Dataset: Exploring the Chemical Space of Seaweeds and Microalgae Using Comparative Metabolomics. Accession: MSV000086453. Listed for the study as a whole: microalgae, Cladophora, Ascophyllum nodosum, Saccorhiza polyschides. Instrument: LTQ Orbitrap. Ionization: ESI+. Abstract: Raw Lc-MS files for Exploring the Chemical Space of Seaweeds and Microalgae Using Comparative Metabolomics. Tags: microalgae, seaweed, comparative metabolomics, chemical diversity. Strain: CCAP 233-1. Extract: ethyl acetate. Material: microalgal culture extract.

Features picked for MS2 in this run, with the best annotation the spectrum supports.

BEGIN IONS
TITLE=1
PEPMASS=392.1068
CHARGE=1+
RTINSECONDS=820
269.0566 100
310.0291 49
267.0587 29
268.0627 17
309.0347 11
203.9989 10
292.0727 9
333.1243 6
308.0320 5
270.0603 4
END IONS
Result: Unassigned.

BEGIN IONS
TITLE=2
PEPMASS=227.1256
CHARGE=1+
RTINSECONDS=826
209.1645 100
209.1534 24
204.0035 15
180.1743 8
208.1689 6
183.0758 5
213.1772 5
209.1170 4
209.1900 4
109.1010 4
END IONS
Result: No annotation.

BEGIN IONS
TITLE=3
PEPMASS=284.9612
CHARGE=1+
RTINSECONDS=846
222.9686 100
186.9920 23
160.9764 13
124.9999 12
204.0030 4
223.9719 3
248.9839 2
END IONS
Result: Putatively Tris(2-chloroethyl) phosphate (C6H12Cl3O4P, [M+H]+): O=P(OCCCl)(OCCCl)OCCCl. Class: Organic acids and derivatives > Organic phosphoric acids and derivatives.
Peak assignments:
  248.9839 C6H12Cl2O4P+
